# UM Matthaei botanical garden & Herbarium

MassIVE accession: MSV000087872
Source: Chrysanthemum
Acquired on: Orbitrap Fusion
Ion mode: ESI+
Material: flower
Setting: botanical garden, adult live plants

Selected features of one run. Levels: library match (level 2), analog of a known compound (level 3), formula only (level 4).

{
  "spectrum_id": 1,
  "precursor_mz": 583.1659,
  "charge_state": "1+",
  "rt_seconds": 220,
  "peaks": {"121.0287": [1.000, "C7H5O2+"], "393.0816": [0.454, "C18H17O10+ (C8H14O5 lost)"], "379.0799": 0.387, "411.0916": [0.335, "C18H19O11+ (C8H12O4 lost)"], "163.0390": [0.328, "C9H7O3+"], "309.0609": [0.293, "C14H13O8+"], "291.0496": [0.283, "C14H11O7+"], "315.0497": [0.275, "C16H11O7+"], "363.0692": 0.270, "427.1040": 0.250, "375.0698": [0.248, "C18H15O9+"], "481.1143": [0.226, "C25H21O10+ (CH10O5 lost)"], "261.0393": [0.210, "C13H9O6+"], "397.0925": 0.202, "313.0699": [0.198, "C17H13O6+"], "409.0929": 0.193, "333.0595": [0.176, "C16H13O8+"], "511.1227": [0.169, "C26H23O11+ (H8O4 lost)"], "345.0609": [0.147, "C17H13O8+"], "217.0493": [0.146, "C12H9O4+"], "445.1079": 0.141, "433.0931": [0.138, "C24H17O8+ (C2H14O7 lost)"]}
}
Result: C26H31O15+; most likely C26H30O15 as [M+H]+. No structure assigned. Confidence 0.99.
Chance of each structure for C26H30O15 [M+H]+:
- O=C(CC(=O)c1c(O)c(C2OCC(O)C(O)C2O)c(O)c(C2OC(CO)C(O)C(O)C2O)c1O)c1ccc(O)cc1 13%
- other 87%

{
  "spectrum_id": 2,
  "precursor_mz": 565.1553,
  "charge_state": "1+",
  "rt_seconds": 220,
  "peaks": {"409.0918": 1.000, "427.1024": [0.829, "C22H19O9+ (C4H10O5 lost)"], "379.0812": 0.657, "391.0812": 0.552, "511.1239": [0.474, "C26H23O11+ (3 H2O lost)"], "325.0705": [0.363, "C18H13O6+"], "481.1130": [0.318, "C25H21O10+ (CH8O4 lost)"], "337.0703": [0.248, "C19H13O6+"], "529.1346": [0.225, "C26H25O12+ (2 H2O lost)"], "349.0695": 0.224, "433.0918": [0.216, "C24H17O8+ (C2H12O6 lost)"], "493.1134": [0.211, "C26H21O10+ (H8O4 lost)"], "121.0286": 0.193, "397.0919": [0.166, "C21H17O8+ (C5H12O6 lost)"], "457.1129": 0.164, "307.0591": [0.153, "C18H11O5+"], "499.1246": [0.150, "C25H23O11+ (CH6O3 lost)"], "463.1015": [0.143, "C25H19O9+ (CH10O5 lost)"], "355.0809": [0.137, "C19H15O7+"], "445.0970": [0.133, "C18H21O13+ (C8H8O lost)"], "411.0918": 0.132, "295.0593": [0.131, "C17H11O5+"]}
}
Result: [M+H]+, C26H28O14, O=c1cc(-c2ccc(O)cc2)oc2c(C3OC(CO)C(O)C(O)C3O)c(O)c(C3OCC(O)C(O)C3O)c(O)c12, Isoschaftoside [level 2] The spectrum does not separate it from Schaftoside (O=c1cc(-c2ccc(O)cc2)oc2c(C3OCC(O)C(O)C3O)c(O)c(C3OC(CO)C(O)C(O)C3O)c(O)c12).

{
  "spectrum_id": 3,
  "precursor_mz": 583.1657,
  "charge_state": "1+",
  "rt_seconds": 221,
  "peaks": {"121.0286": [1.000, "C7H5O2+"], "393.0816": [0.569, "C18H17O10+ (C8H14O5 lost)"], "163.0390": [0.517, "C9H7O3+"], "411.0928": [0.451, "C18H19O11+ (C8H12O4 lost)"], "379.0812": 0.424, "315.0495": [0.368, "C16H11O7+"], "309.0608": [0.360, "C14H13O8+"], "291.0496": [0.338, "C14H11O7+"], "363.0707": [0.332, "C17H15O9+"], "375.0719": [0.323, "C18H15O9+"], "409.0922": 0.318, "345.0615": [0.272, "C17H13O8+"], "481.1118": [0.270, "C25H21O10+ (CH10O5 lost)"], "427.1015": 0.263, "261.0389": [0.232, "C13H9O6+"], "511.1234": [0.219, "C26H23O11+ (H8O4 lost)"], "333.0594": [0.218, "C16H13O8+"], "433.0914": [0.211, "C24H17O8+ (C2H14O7 lost)"], "463.1015": [0.181, "C25H19O9+ (CH12O6 lost)"], "391.0802": 0.168, "247.0606": [0.165, "C13H11O5+"], "357.0601": [0.151, "C18H13O8+"]}
}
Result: C26H31O15+; most likely C26H30O15 as [M+H]+. No structure assigned. Confidence 0.99.
Chance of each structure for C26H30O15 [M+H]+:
- O=C(CC(=O)c1c(O)c(C2OCC(O)C(O)C2O)c(O)c(C2OC(CO)C(O)C(O)C2O)c1O)c1ccc(O)cc1 13%
- other 87%

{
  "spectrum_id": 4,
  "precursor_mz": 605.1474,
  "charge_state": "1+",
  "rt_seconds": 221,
  "peaks": {"605.1472": [1.000, "C26H30NaO15+ precursor"], "443.1162": [0.430, "C17H24NaO12+ (C9H6O3 lost)"], "587.1349": [0.391, "C26H28NaO14+ (H2O lost)"], "425.1049": [0.310, "C17H22NaO11+ (C9H8O4 lost)"], "569.1251": 0.184, "334.8159": 0.145, "485.1057": [0.115, "C22H22NaO11+ (C4H8O4 lost)"], "407.0948": [0.099, "C17H20NaO10+ (C9H10O5 lost)"], "451.0875": 0.097, "334.7780": 0.084, "515.1130": 0.078, "433.0717": 0.077, "497.1079": 0.068, "551.1190": 0.066, "397.0565": 0.061, "353.0834": [0.060, "C14H18NaO9+"], "423.3363": 0.060, "323.0737": [0.059, "C13H16NaO8+"], "449.0849": [0.056, "C24H17O9+ (C2H13NaO6 lost)"], "82.9380": 0.044, "101.1090": 0.044, "97.8788": 0.042}
}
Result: C26H30NaO15+; most likely C26H30O15 as [M+Na]+. No structure assigned. Confidence 0.94.
Chance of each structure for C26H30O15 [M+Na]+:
- O=C(CC(=O)c1c(O)c(C2OCC(O)C(O)C2O)c(O)c(C2OC(CO)C(O)C(O)C2O)c1O)c1ccc(O)cc1 37%
- other 63%

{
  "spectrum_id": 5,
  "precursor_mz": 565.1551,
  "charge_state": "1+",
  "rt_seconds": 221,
  "peaks": {"409.0917": 1.000, "427.1023": [0.892, "C22H19O9+ (C4H10O5 lost)"], "379.0809": 0.734, "391.0810": 0.638, "511.1235": [0.590, "C26H23O11+ (3 H2O lost)"], "325.0704": [0.384, "C18H13O6+"], "481.1128": [0.350, "C25H21O10+ (CH8O4 lost)"], "529.1342": [0.294, "C26H25O12+ (2 H2O lost)"], "349.0693": 0.278, "433.0912": [0.275, "C24H17O8+ (C2H12O6 lost)"], "337.0701": [0.260, "C19H13O6+"], "397.0919": [0.218, "C21H17O8+ (C5H12O6 lost)"], "493.1123": [0.216, "C26H21O10+ (H8O4 lost)"], "121.0287": 0.211, "457.1121": [0.200, "C23H21O10+ (C3H8O4 lost)"], "499.1244": [0.175, "C25H23O11+ (CH6O3 lost)"], "295.0599": [0.169, "C17H11O5+"], "463.1030": [0.160, "C25H19O9+ (CH10O5 lost)"], "355.0817": [0.154, "C19H15O7+"], "307.0587": 0.153, "421.0910": [0.149, "C23H17O8+ (C3H12O6 lost)"], "475.1046": [0.144, "C26H19O9+ (H10O5 lost)"]}
}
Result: [M+H]+ of Isoschaftoside (C26H28O14); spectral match. O=c1cc(-c2ccc(O)cc2)oc2c(C3OC(CO)C(O)C(O)C3O)c(O)c(C3OCC(O)C(O)C3O)c(O)c12 Ambiguous: Schaftoside (O=c1cc(-c2ccc(O)cc2)oc2c(C3OCC(O)C(O)C3O)c(O)c(C3OC(CO)C(O)C(O)C3O)c(O)c12) fits too.

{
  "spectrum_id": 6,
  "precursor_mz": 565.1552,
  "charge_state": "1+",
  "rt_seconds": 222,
  "peaks": {"409.0916": 1.000, "427.1023": [0.845, "C22H19O9+ (C4H10O5 lost)"], "379.0811": 0.686, "391.0811": 0.530, "511.1239": [0.527, "C26H23O11+ (3 H2O lost)"], "481.1130": [0.343, "C25H21O10+ (CH8O4 lost)"], "325.0705": [0.333, "C18H13O6+"], "529.1339": [0.256, "C26H25O12+ (2 H2O lost)"], "349.0698": 0.237, "337.0698": [0.212, "C19H13O6+"], "397.0920": [0.200, "C21H17O8+ (C5H12O6 lost)"], "499.1228": [0.195, "C25H23O11+ (CH6O3 lost)"], "493.1126": [0.191, "C26H21O10+ (H8O4 lost)"], "433.0916": [0.189, "C24H17O8+ (C2H12O6 lost)"], "457.1104": 0.173, "307.0596": [0.150, "C18H11O5+"], "121.0286": 0.146, "295.0600": [0.146, "C17H11O5+"], "355.0813": [0.145, "C19H15O7+"], "463.1021": [0.142, "C25H19O9+ (CH10O5 lost)"], "475.1062": [0.138, "C19H23O14+ (C7H6 lost)"], "469.1138": [0.126, "C24H21O10+ (C2H8O4 lost)"]}
}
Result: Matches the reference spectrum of Isoschaftoside. Formula C26H28O14, ion [M+H]+, structure O=c1cc(-c2ccc(O)cc2)oc2c(C3OC(CO)C(O)C(O)C3O)c(O)c(C3OCC(O)C(O)C3O)c(O)c12. Ambiguous: Schaftoside (O=c1cc(-c2ccc(O)cc2)oc2c(C3OCC(O)C(O)C3O)c(O)c(C3OC(CO)C(O)C(O)C3O)c(O)c12) fits too.

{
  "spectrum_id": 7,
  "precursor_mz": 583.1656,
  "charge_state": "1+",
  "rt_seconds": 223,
  "peaks": {"121.0286": [1.000, "C7H5O2+"], "393.0808": [0.618, "C18H17O10+ (C8H14O5 lost)"], "411.0913": [0.531, "C18H19O11+ (C8H12O4 lost)"], "363.0702": [0.452, "C17H15O9+"], "163.0392": [0.433, "C9H7O3+"], "379.0809": 0.422, "375.0712": [0.364, "C18H15O9+"], "315.0502": [0.335, "C16H11O7+"], "309.0604": [0.335, "C14H13O8+"], "409.0934": 0.320, "345.0602": [0.296, "C17H13O8+"], "333.0615": [0.279, "C16H13O8+"], "481.1133": [0.276, "C25H21O10+ (CH10O5 lost)"], "291.0498": [0.260, "C14H11O7+"], "261.0390": [0.250, "C13H9O6+"], "511.1270": 0.242, "427.1030": 0.236, "433.0939": [0.216, "C24H17O8+ (C2H14O7 lost)"], "313.0702": [0.188, "C17H13O6+"], "285.0393": [0.181, "C15H9O6+"], "457.1127": [0.177, "C23H21O10+ (C3H10O5 lost)"], "493.1140": [0.176, "C26H21O10+ (H10O5 lost)"]}
}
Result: C26H31O15+; most likely C26H30O15 as [M+H]+. No structure assigned. Confidence 0.99.
Chance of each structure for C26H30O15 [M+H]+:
- O=C(CC(=O)c1c(O)c(C2OCC(O)C(O)C2O)c(O)c(C2OC(CO)C(O)C(O)C2O)c1O)c1ccc(O)cc1 13%
- other 87%

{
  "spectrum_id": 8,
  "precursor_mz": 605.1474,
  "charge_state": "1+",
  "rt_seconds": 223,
  "peaks": {"605.1484": [1.000, "C26H30NaO15+ precursor"], "443.1150": [0.562, "C17H24NaO12+ (C9H6O3 lost)"], "587.1364": [0.541, "C26H28NaO14+ (H2O lost)"], "425.1071": 0.347, "569.1282": 0.310, "485.1039": [0.122, "C22H22NaO11+ (C4H8O4 lost)"], "163.0390": [0.110, "C9H7O3+"], "451.0836": [0.103, "C18H20NaO12+ (C8H10O3 lost)"], "335.0724": [0.098, "C14H16NaO8+"], "497.1075": 0.095, "407.0946": [0.091, "C17H20NaO10+ (C9H10O5 lost)"], "515.1187": 0.091, "479.0911": 0.082, "94.0658": 0.070, "143.9729": 0.068, "61.0716": 0.061}
}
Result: C26H30NaO15+; most likely C26H30O15 as [M+Na]+. No structure assigned. Confidence 0.93.
Chance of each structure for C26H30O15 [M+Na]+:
- O=C(CC(=O)c1c(O)c(C2OCC(O)C(O)C2O)c(O)c(C2OC(CO)C(O)C(O)C2O)c1O)c1ccc(O)cc1 37%
- other 63%

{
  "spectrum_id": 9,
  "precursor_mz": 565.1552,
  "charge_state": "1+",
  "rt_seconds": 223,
  "peaks": {"409.0919": 1.000, "427.1027": [0.864, "C22H19O9+ (C4H10O5 lost)"], "379.0812": 0.696, "391.0811": 0.557, "511.1240": [0.541, "C26H23O11+ (3 H2O lost)"], "325.0706": [0.371, "C18H13O6+"], "481.1137": [0.327, "C25H21O10+ (CH8O4 lost)"], "529.1345": [0.296, "C26H25O12+ (2 H2O lost)"], "349.0710": 0.248, "337.0699": [0.237, "C19H13O6+"], "397.0917": [0.200, "C21H17O8+ (C5H12O6 lost)"], "433.0922": [0.193, "C24H17O8+ (C2H12O6 lost)"], "499.1232": [0.184, "C25H23O11+ (CH6O3 lost)"], "457.1128": 0.174, "493.1139": [0.172, "C26H21O10+ (H8O4 lost)"], "295.0597": [0.160, "C17H11O5+"], "307.0597": [0.142, "C18H11O5+"], "451.1012": [0.135, "C24H19O9+ (C2H10O5 lost)"], "445.1006": 0.133, "475.1048": [0.133, "C26H19O9+ (H10O5 lost)"], "355.0804": [0.126, "C19H15O7+"], "463.1025": [0.123, "C25H19O9+ (CH10O5 lost)"]}
}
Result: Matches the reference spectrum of Isoschaftoside. Formula C26H28O14, ion [M+H]+, structure O=c1cc(-c2ccc(O)cc2)oc2c(C3OC(CO)C(O)C(O)C3O)c(O)c(C3OCC(O)C(O)C3O)c(O)c12. Alternative with the same formula: Schaftoside (O=c1cc(-c2ccc(O)cc2)oc2c(C3OCC(O)C(O)C3O)c(O)c(C3OC(CO)C(O)C(O)C3O)c(O)c12).

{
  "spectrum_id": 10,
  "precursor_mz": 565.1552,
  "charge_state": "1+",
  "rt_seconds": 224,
  "peaks": {"409.0918": 1.000, "427.1026": [0.895, "C22H19O9+ (C4H10O5 lost)"], "379.0813": 0.718, "391.0810": 0.555, "511.1239": [0.541, "C26H23O11+ (3 H2O lost)"], "325.0704": [0.395, "C18H13O6+"], "481.1128": [0.325, "C25H21O10+ (CH8O4 lost)"], "529.1343": [0.275, "C26H25O12+ (2 H2O lost)"], "349.0702": 0.258, "337.0704": [0.240, "C19H13O6+"], "397.0923": [0.212, "C21H17O8+ (C5H12O6 lost)"], "493.1121": [0.211, "C26H21O10+ (H8O4 lost)"], "433.0914": [0.187, "C24H17O8+ (C2H12O6 lost)"], "499.1234": [0.181, "C25H23O11+ (CH6O3 lost)"], "457.1096": 0.173, "355.0807": [0.153, "C19H15O7+"], "445.1018": 0.145, "475.1032": [0.143, "C26H19O9+ (H10O5 lost)"], "295.0601": [0.133, "C17H11O5+"], "307.0603": [0.129, "C18H11O5+"], "421.0923": [0.128, "C23H17O8+ (C3H12O6 lost)"], "451.1011": [0.127, "C24H19O9+ (C2H10O5 lost)"]}
}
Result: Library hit: Isoschaftoside; C26H28O14; [M+H]+; O=c1cc(-c2ccc(O)cc2)oc2c(C3OC(CO)C(O)C(O)C3O)c(O)c(C3OCC(O)C(O)C3O)c(O)c12. The isomer Schaftoside (O=c1cc(-c2ccc(O)cc2)oc2c(C3OCC(O)C(O)C3O)c(O)c(C3OC(CO)C(O)C(O)C3O)c(O)c12) fits about as well.

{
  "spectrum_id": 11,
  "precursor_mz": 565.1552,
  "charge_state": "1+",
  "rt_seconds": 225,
  "peaks": {"409.0919": 1.000, "427.1024": [0.952, "C22H19O9+ (C4H10O5 lost)"], "379.0812": 0.837, "511.1236": [0.587, "C26H23O11+ (3 H2O lost)"], "391.0812": 0.563, "325.0706": [0.429, "C18H13O6+"], "481.1128": [0.375, "C25H21O10+ (CH8O4 lost)"], "529.1344": [0.307, "C26H25O12+ (2 H2O lost)"], "397.0920": [0.293, "C21H17O8+ (C5H12O6 lost)"], "337.0704": [0.277, "C19H13O6+"], "349.0706": 0.264, "493.1132": [0.234, "C26H21O10+ (H8O4 lost)"], "433.0912": [0.229, "C24H17O8+ (C2H12O6 lost)"], "499.1235": [0.200, "C25H23O11+ (CH6O3 lost)"], "457.1119": [0.181, "C23H21O10+ (C3H8O4 lost)"], "355.0808": [0.167, "C19H15O7+"], "307.0599": [0.153, "C18H11O5+"], "295.0607": [0.151, "C17H11O5+"], "463.1026": [0.151, "C25H19O9+ (CH10O5 lost)"], "547.1459": 0.149, "445.0968": [0.149, "C18H21O13+ (C8H8O lost)"], "475.1022": [0.147, "C26H19O9+ (H10O5 lost)"]}
}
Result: [M+H]+ of Isoschaftoside (C26H28O14); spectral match. O=c1cc(-c2ccc(O)cc2)oc2c(C3OC(CO)C(O)C(O)C3O)c(O)c(C3OCC(O)C(O)C3O)c(O)c12 The spectrum does not separate it from Schaftoside (O=c1cc(-c2ccc(O)cc2)oc2c(C3OCC(O)C(O)C3O)c(O)c(C3OC(CO)C(O)C(O)C3O)c(O)c12).

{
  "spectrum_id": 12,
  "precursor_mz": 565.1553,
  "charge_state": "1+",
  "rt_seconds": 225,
  "peaks": {"409.0919": 1.000, "427.1026": [0.884, "C22H19O9+ (C4H10O5 lost)"], "379.0812": 0.698, "391.0811": 0.552, "511.1236": [0.505, "C26H23O11+ (3 H2O lost)"], "325.0707": [0.381, "C18H13O6+"], "481.1130": [0.373, "C25H21O10+ (CH8O4 lost)"], "529.1348": [0.311, "C26H25O12+ (2 H2O lost)"], "397.0918": [0.240, "C21H17O8+ (C5H12O6 lost)"], "433.0915": [0.232, "C24H17O8+ (C2H12O6 lost)"], "349.0706": 0.222, "493.1128": [0.213, "C26H21O10+ (H8O4 lost)"], "337.0702": [0.205, "C19H13O6+"], "457.1116": [0.176, "C23H21O10+ (C3H8O4 lost)"], "499.1242": [0.167, "C25H23O11+ (CH6O3 lost)"], "445.1055": 0.153, "307.0596": [0.151, "C18H11O5+"], "451.1022": [0.145, "C24H19O9+ (C2H10O5 lost)"], "475.1040": [0.143, "C26H19O9+ (H10O5 lost)"], "295.0598": [0.139, "C17H11O5+"], "469.1143": [0.134, "C24H21O10+ (C2H8O4 lost)"], "361.0700": 0.132}
}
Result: Neutral formula C26H28O14 ([M+H]+); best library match Isoschaftoside, SMILES O=c1cc(-c2ccc(O)cc2)oc2c(C3OC(CO)C(O)C(O)C3O)c(O)c(C3OCC(O)C(O)C3O)c(O)c12.

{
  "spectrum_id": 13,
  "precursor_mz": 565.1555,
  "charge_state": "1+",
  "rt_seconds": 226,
  "peaks": {"409.0918": 1.000, "427.1023": [0.936, "C22H19O9+ (C4H10O5 lost)"], "379.0810": 0.800, "391.0810": 0.583, "511.1235": [0.565, "C26H23O11+ (3 H2O lost)"], "325.0704": [0.410, "C18H13O6+"], "481.1126": [0.357, "C25H21O10+ (CH8O4 lost)"], "529.1346": [0.331, "C26H25O12+ (2 H2O lost)"], "349.0703": 0.273, "397.0918": [0.267, "C21H17O8+ (C5H12O6 lost)"], "493.1129": [0.258, "C26H21O10+ (H8O4 lost)"], "433.0912": [0.239, "C24H17O8+ (C2H12O6 lost)"], "337.0705": [0.230, "C19H13O6+"], "499.1240": [0.221, "C25H23O11+ (CH6O3 lost)"], "457.1107": 0.207, "307.0597": [0.170, "C18H11O5+"], "445.1013": 0.165, "451.1028": [0.165, "C24H19O9+ (C2H10O5 lost)"], "355.0811": [0.156, "C19H15O7+"], "295.0604": [0.155, "C17H11O5+"], "469.1129": [0.150, "C24H21O10+ (C2H8O4 lost)"], "547.1460": 0.147}
}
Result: C26H28O14, seen as [M+H]+. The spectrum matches Isoschaftoside, O=c1cc(-c2ccc(O)cc2)oc2c(C3OC(CO)C(O)C(O)C3O)c(O)c(C3OCC(O)C(O)C3O)c(O)c12 (MSI level 2). The spectrum does not separate it from Schaftoside (O=c1cc(-c2ccc(O)cc2)oc2c(C3OCC(O)C(O)C3O)c(O)c(C3OC(CO)C(O)C(O)C3O)c(O)c12).

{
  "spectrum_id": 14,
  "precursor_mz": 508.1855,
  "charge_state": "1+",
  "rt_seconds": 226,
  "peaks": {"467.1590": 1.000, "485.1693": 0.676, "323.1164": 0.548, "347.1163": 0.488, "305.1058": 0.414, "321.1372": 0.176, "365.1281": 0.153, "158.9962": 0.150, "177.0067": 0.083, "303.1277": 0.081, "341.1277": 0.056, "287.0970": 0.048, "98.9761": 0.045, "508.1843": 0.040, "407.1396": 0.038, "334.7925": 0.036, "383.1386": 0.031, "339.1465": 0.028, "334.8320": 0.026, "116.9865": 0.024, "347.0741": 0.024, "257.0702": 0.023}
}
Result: Not annotated.

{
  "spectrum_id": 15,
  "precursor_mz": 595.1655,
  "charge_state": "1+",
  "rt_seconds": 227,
  "peaks": {"457.1130": [1.000, "C23H21O10+ (C4H10O5 lost)"], "379.0812": 0.793, "325.0707": [0.745, "C18H13O6+"], "409.0918": 0.643, "427.1029": [0.593, "C22H19O9+ (C5H12O6 lost)"], "439.1020": 0.488, "421.0918": 0.402, "337.0698": [0.381, "C19H13O6+"], "355.0819": [0.341, "C19H15O7+"], "481.1125": [0.338, "C25H21O10+ (C2H10O5 lost)"], "403.0809": 0.307, "541.1346": [0.305, "C27H25O12+ (3 H2O lost)"], "523.1246": [0.268, "C27H23O11+ (H8O4 lost)"], "391.0806": 0.258, "349.0706": 0.253, "511.1240": [0.208, "C26H23O11+ (CH8O4 lost)"], "559.1454": [0.204, "C27H27O13+ (2 H2O lost)"], "307.0599": [0.201, "C18H11O5+"], "475.1226": 0.190, "499.1263": [0.175, "C25H23O11+ (C2H8O4 lost)"], "241.0608": 0.175, "295.0598": [0.170, "C17H11O5+"]}
}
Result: Vicenin 2, C27H30O15, [M+H]+, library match (level 2). SMILES OC1C(O)C(CO)OC(c2c(O)c(C3OC(CO)C(O)C(O)C3O)c3oc(-c4ccc(O)cc4)cc(=O)c3c2O)C1O

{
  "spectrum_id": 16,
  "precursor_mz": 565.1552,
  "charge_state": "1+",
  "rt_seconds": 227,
  "peaks": {"409.0919": 1.000, "427.1025": [0.905, "C22H19O9+ (C4H10O5 lost)"], "379.0810": 0.767, "511.1236": [0.561, "C26H23O11+ (3 H2O lost)"], "391.0808": 0.502, "481.1135": [0.396, "C25H21O10+ (CH8O4 lost)"], "325.0706": [0.390, "C18H13O6+"], "529.1342": [0.346, "C26H25O12+ (2 H2O lost)"], "397.0921": [0.290, "C21H17O8+ (C5H12O6 lost)"], "493.1136": [0.265, "C26H21O10+ (H8O4 lost)"], "349.0705": 0.240, "337.0707": [0.238, "C19H13O6+"], "499.1236": [0.235, "C25H23O11+ (CH6O3 lost)"], "457.1123": [0.220, "C23H21O10+ (C3H8O4 lost)"], "433.0919": [0.219, "C24H17O8+ (C2H12O6 lost)"], "469.1135": [0.182, "C24H21O10+ (C2H8O4 lost)"], "547.1447": 0.167, "451.1019": [0.162, "C24H19O9+ (C2H10O5 lost)"], "295.0602": [0.155, "C17H11O5+"], "445.1010": 0.152, "355.0811": [0.147, "C19H15O7+"], "475.1045": [0.147, "C26H19O9+ (H10O5 lost)"]}
}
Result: Neutral formula C26H28O14 ([M+H]+); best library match Isoschaftoside, SMILES O1C(CO)C(O)C(O)C(O)C1c1c(O)c(C2OCC(O)C(O)C2O)c(O)c2c(=O)cc(-c3ccc(O)cc3)oc12. Ambiguous: Schaftoside (O=c1cc(-c2ccc(O)cc2)oc2c(C3OCC(O)C(O)C3O)c(O)c(C3OC(CO)C(O)C(O)C3O)c(O)c12) fits too.

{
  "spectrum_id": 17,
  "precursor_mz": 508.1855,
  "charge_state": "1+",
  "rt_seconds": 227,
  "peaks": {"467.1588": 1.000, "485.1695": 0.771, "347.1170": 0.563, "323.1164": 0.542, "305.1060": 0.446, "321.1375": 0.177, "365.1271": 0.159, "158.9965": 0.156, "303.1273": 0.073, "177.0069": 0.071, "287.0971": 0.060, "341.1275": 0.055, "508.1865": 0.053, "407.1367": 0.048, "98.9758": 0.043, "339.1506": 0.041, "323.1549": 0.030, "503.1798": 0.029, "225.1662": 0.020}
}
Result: No confident match or formula.

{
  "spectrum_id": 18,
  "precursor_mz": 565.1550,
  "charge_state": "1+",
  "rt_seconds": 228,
  "peaks": {"409.0919": 1.000, "427.1023": [0.954, "C22H19O9+ (C4H10O5 lost)"], "379.0809": 0.763, "511.1237": [0.574, "C26H23O11+ (3 H2O lost)"], "391.0811": 0.553, "481.1131": [0.405, "C25H21O10+ (CH8O4 lost)"], "325.0706": [0.385, "C18H13O6+"], "529.1337": [0.316, "C26H25O12+ (2 H2O lost)"], "397.0915": [0.285, "C21H17O8+ (C5H12O6 lost)"], "337.0705": [0.265, "C19H13O6+"], "493.1127": [0.265, "C26H21O10+ (H8O4 lost)"], "349.0702": 0.235, "499.1231": [0.229, "C25H23O11+ (CH6O3 lost)"], "433.0915": [0.198, "C24H17O8+ (C2H12O6 lost)"], "457.1114": [0.183, "C23H21O10+ (C3H8O4 lost)"], "451.1036": [0.160, "C24H19O9+ (C2H10O5 lost)"], "445.1021": 0.151, "469.1133": [0.148, "C24H21O10+ (C2H8O4 lost)"], "307.0602": [0.145, "C18H11O5+"], "475.1035": [0.136, "C26H19O9+ (H10O5 lost)"], "403.0804": [0.135, "C23H15O7+ (C3H14O7 lost)"], "421.0912": [0.135, "C23H17O8+ (C3H12O6 lost)"]}
}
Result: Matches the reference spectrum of Isoschaftoside. Formula C26H28O14, ion [M+H]+, structure O=c1cc(-c2ccc(O)cc2)oc2c(C3OC(CO)C(O)C(O)C3O)c(O)c(C3OCC(O)C(O)C3O)c(O)c12. Ambiguous: Schaftoside (O=c1cc(-c2ccc(O)cc2)oc2c(C3OCC(O)C(O)C3O)c(O)c(C3OC(CO)C(O)C(O)C3O)c(O)c12) fits too.

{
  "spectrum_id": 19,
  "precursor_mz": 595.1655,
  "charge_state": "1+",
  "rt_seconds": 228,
  "peaks": {"457.1129": [1.000, "C23H21O10+ (C4H10O5 lost)"], "379.0811": 0.758, "325.0706": [0.643, "C18H13O6+"], "409.0916": 0.587, "427.1028": [0.542, "C22H19O9+ (C5H12O6 lost)"], "439.1027": 0.480, "421.0919": 0.450, "355.0815": [0.350, "C19H15O7+"], "481.1131": [0.336, "C25H21O10+ (C2H10O5 lost)"], "337.0706": [0.320, "C19H13O6+"], "391.0806": 0.297, "403.0811": 0.290, "541.1334": [0.282, "C27H25O12+ (3 H2O lost)"], "523.1234": [0.257, "C27H23O11+ (H8O4 lost)"], "559.1450": [0.239, "C27H27O13+ (2 H2O lost)"], "499.1236": [0.219, "C25H23O11+ (C2H8O4 lost)"], "511.1231": [0.210, "C26H23O11+ (CH8O4 lost)"], "349.0699": 0.208, "475.1228": 0.192, "307.0604": [0.169, "C18H11O5+"], "295.0592": [0.146, "C17H11O5+"], "361.0698": 0.120}
}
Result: C27H30O15, seen as [M+H]+. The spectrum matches Vicenin 2, OC1C(O)C(CO)OC(c2c(O)c(C3OC(CO)C(O)C(O)C3O)c3oc(-c4ccc(O)cc4)cc(=O)c3c2O)C1O (MSI level 2). No standard was run, so an isomer is possible.

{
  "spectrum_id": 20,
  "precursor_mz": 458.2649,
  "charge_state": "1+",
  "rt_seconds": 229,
  "peaks": {"458.2648": [1.000, "C25H36N3O5+ precursor"], "206.1175": [0.383, "C12H16NO2+"], "222.1124": [0.135, "C12H16NO3+"], "236.1274": [0.030, "C13H18NO3+"], "441.2373": [0.021, "C25H33N2O5+ (NH3 lost)"], "107.0496": 0.012, "440.2537": 0.012, "220.1330": 0.011, "334.7895": 0.010, "334.8240": 0.009, "277.1913": 0.008, "84.0451": 0.008}
}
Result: C25H36N3O5+; most likely C25H35N3O5 as [M+H]+. No structure assigned. Confidence 0.85.
Chance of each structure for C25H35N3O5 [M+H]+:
- O=C(CCc1ccc(O)c(O)c1)NCCCCNCCCNC(=O)CCc1ccc(O)cc1 (in silico) 7%
- O=C(CCc1ccc(O)c(O)c1)NCCCCNCCCNC(=O)CCc1cccc(O)c1 (in silico) 3%
- O=C(CCc1ccc(O)cc1)NCCCCNCCCNC(=O)CCc1ccc(O)c(O)c1 (in silico) 3%
- other 87%

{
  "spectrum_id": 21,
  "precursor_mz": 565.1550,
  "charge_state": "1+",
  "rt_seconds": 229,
  "peaks": {"409.0918": 1.000, "427.1027": [0.932, "C22H19O9+ (C4H10O5 lost)"], "379.0813": 0.810, "511.1238": [0.647, "C26H23O11+ (3 H2O lost)"], "391.0811": 0.557, "481.1130": [0.387, "C25H21O10+ (CH8O4 lost)"], "325.0708": [0.382, "C18H13O6+"], "529.1345": [0.313, "C26H25O12+ (2 H2O lost)"], "397.0916": [0.308, "C21H17O8+ (C5H12O6 lost)"], "493.1130": [0.265, "C26H21O10+ (H8O4 lost)"], "349.0703": 0.247, "337.0706": [0.244, "C19H13O6+"], "499.1231": [0.243, "C25H23O11+ (CH6O3 lost)"], "433.0916": [0.224, "C24H17O8+ (C2H12O6 lost)"], "457.1116": [0.206, "C23H21O10+ (C3H8O4 lost)"], "451.1022": [0.190, "C24H19O9+ (C2H10O5 lost)"], "307.0602": [0.183, "C18H11O5+"], "295.0599": [0.168, "C17H11O5+"], "547.1461": 0.149, "463.1021": [0.147, "C25H19O9+ (CH10O5 lost)"], "445.0978": [0.146, "C18H21O13+ (C8H8O lost)"], "403.0815": [0.145, "C23H15O7+ (C3H14O7 lost)"]}
}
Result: [M+H]+, C26H28O14, O=c1cc(-c2ccc(O)cc2)oc2c(C3OC(CO)C(O)C(O)C3O)c(O)c(C3OCC(O)C(O)C3O)c(O)c12, Isoschaftoside [level 2] The isomer Schaftoside (O=c1cc(-c2ccc(O)cc2)oc2c(C3OCC(O)C(O)C3O)c(O)c(C3OC(CO)C(O)C(O)C3O)c(O)c12) fits about as well.

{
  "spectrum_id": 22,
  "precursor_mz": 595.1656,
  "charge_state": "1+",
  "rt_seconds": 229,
  "peaks": {"457.1135": [1.000, "C23H21O10+ (C4H10O5 lost)"], "379.0808": 0.775, "409.0920": 0.675, "427.1029": [0.641, "C22H19O9+ (C5H12O6 lost)"], "325.0709": [0.632, "C18H13O6+"], "439.1012": 0.538, "421.0927": 0.403, "337.0688": 0.397, "241.0605": 0.393, "481.1138": [0.374, "C25H21O10+ (C2H10O5 lost)"], "403.0815": 0.339, "355.0822": [0.329, "C19H15O7+"], "523.1249": [0.277, "C27H23O11+ (H8O4 lost)"], "511.1245": [0.274, "C26H23O11+ (CH8O4 lost)"], "391.0818": 0.261, "349.0710": 0.260, "541.1348": [0.240, "C27H25O12+ (3 H2O lost)"], "499.1224": [0.237, "C25H23O11+ (C2H8O4 lost)"], "559.1432": [0.223, "C27H27O13+ (2 H2O lost)"], "307.0589": [0.214, "C18H11O5+"], "475.1246": 0.214, "295.0598": [0.188, "C17H11O5+"]}
}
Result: Putatively Vicenin 2 (C27H30O15, [M+H]+): O=c1cc(-c2ccc(O)cc2)oc2c(C3OC(CO)C(O)C(O)C3O)c(O)c(C3OC(CO)C(O)C(O)C3O)c(O)c12 Alternative with the same formula: 5,7-dihydroxy-3-(4-hydroxyphenyl)-6,8-bis[3,4,5-trihydroxy-6-(hydroxymethyl)oxan-2-yl]chromen-4-one (O=c1c(-c2ccc(O)cc2)coc2c(C3OC(CO)C(O)C(O)C3O)c(O)c(C3OC(CO)C(O)C(O)C3O)c(O)c12).

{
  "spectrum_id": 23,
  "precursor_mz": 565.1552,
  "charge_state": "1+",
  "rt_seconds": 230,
  "peaks": {"409.0918": 1.000, "427.1025": [0.905, "C22H19O9+ (C4H10O5 lost)"], "379.0810": 0.777, "511.1239": [0.603, "C26H23O11+ (3 H2O lost)"], "391.0808": 0.538, "325.0706": [0.401, "C18H13O6+"], "481.1129": [0.393, "C25H21O10+ (CH8O4 lost)"], "397.0919": [0.312, "C21H17O8+ (C5H12O6 lost)"], "529.1346": [0.311, "C26H25O12+ (2 H2O lost)"], "493.1131": [0.260, "C26H21O10+ (H8O4 lost)"], "349.0705": 0.248, "457.1116": [0.228, "C23H21O10+ (C3H8O4 lost)"], "499.1241": [0.222, "C25H23O11+ (CH6O3 lost)"], "433.0911": [0.222, "C24H17O8+ (C2H12O6 lost)"], "337.0698": [0.209, "C19H13O6+"], "451.1013": [0.184, "C24H19O9+ (C2H10O5 lost)"], "469.1127": [0.179, "C24H21O10+ (C2H8O4 lost)"], "445.1025": 0.173, "307.0601": [0.153, "C18H11O5+"], "547.1424": 0.151, "421.0923": [0.149, "C23H17O8+ (C3H12O6 lost)"], "355.0809": [0.140, "C19H15O7+"]}
}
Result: Level 2: Isoschaftoside | C26H28O14 | [M+H]+ | O=c1cc(-c2ccc(O)cc2)oc2c(C3OC(CO)C(O)C(O)C3O)c(O)c(C3OCC(O)C(O)C3O)c(O)c12 Ambiguous: Schaftoside (O=c1cc(-c2ccc(O)cc2)oc2c(C3OCC(O)C(O)C3O)c(O)c(C3OC(CO)C(O)C(O)C3O)c(O)c12) fits too.

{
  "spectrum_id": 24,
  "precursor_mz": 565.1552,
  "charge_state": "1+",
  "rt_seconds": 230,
  "peaks": {"409.0918": 1.000, "427.1024": [0.922, "C22H19O9+ (C4H10O5 lost)"], "379.0810": 0.775, "511.1234": [0.587, "C26H23O11+ (3 H2O lost)"], "391.0812": 0.561, "325.0705": [0.400, "C18H13O6+"], "397.0917": [0.371, "C21H17O8+ (C5H12O6 lost)"], "481.1122": [0.367, "C25H21O10+ (CH8O4 lost)"], "529.1336": [0.349, "C26H25O12+ (2 H2O lost)"], "493.1125": [0.281, "C26H21O10+ (H8O4 lost)"], "349.0710": 0.278, "499.1234": [0.254, "C25H23O11+ (CH6O3 lost)"], "433.0923": [0.237, "C24H17O8+ (C2H12O6 lost)"], "457.1098": 0.227, "337.0704": [0.225, "C19H13O6+"], "469.1132": [0.205, "C24H21O10+ (C2H8O4 lost)"], "445.1082": 0.181, "451.1034": [0.169, "C24H19O9+ (C2H10O5 lost)"], "547.1455": 0.160, "475.1034": [0.155, "C26H19O9+ (H10O5 lost)"], "421.0916": [0.151, "C23H17O8+ (C3H12O6 lost)"], "295.0598": [0.150, "C17H11O5+"]}
}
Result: Neutral formula C26H28O14 ([M+H]+); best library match Isoschaftoside, SMILES O=c1cc(-c2ccc(O)cc2)oc2c(C3OC(CO)C(O)C(O)C3O)c(O)c(C3OCC(O)C(O)C3O)c(O)c12. Could also be Schaftoside (O=c1cc(-c2ccc(O)cc2)oc2c(C3OCC(O)C(O)C3O)c(O)c(C3OC(CO)C(O)C(O)C3O)c(O)c12).

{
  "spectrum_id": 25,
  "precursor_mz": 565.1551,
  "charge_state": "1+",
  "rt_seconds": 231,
  "peaks": {"409.0917": 1.000, "427.1024": [0.933, "C22H19O9+ (C4H10O5 lost)"], "379.0811": 0.837, "511.1237": [0.600, "C26H23O11+ (3 H2O lost)"], "391.0808": 0.551, "325.0706": [0.435, "C18H13O6+"], "397.0916": [0.406, "C21H17O8+ (C5H12O6 lost)"], "481.1129": [0.385, "C25H21O10+ (CH8O4 lost)"], "529.1337": [0.339, "C26H25O12+ (2 H2O lost)"], "349.0706": 0.281, "493.1134": [0.274, "C26H21O10+ (H8O4 lost)"], "499.1238": [0.261, "C25H23O11+ (CH6O3 lost)"], "433.0915": [0.253, "C24H17O8+ (C2H12O6 lost)"], "457.1110": [0.242, "C23H21O10+ (C3H8O4 lost)"], "451.1018": [0.222, "C24H19O9+ (C2H10O5 lost)"], "445.1104": 0.206, "469.1127": [0.199, "C24H21O10+ (C2H8O4 lost)"], "337.0704": [0.197, "C19H13O6+"], "475.1028": [0.180, "C26H19O9+ (H10O5 lost)"], "421.0918": [0.163, "C23H17O8+ (C3H12O6 lost)"], "547.1469": 0.161, "355.0814": [0.160, "C19H15O7+"]}
}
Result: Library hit: Isoschaftoside; C26H28O14; [M+H]+; O=c1cc(-c2ccc(O)cc2)oc2c(C3OC(CO)C(O)C(O)C3O)c(O)c(C3OCC(O)C(O)C3O)c(O)c12. The spectrum does not separate it from Schaftoside (O=c1cc(-c2ccc(O)cc2)oc2c(C3OCC(O)C(O)C3O)c(O)c(C3OC(CO)C(O)C(O)C3O)c(O)c12).
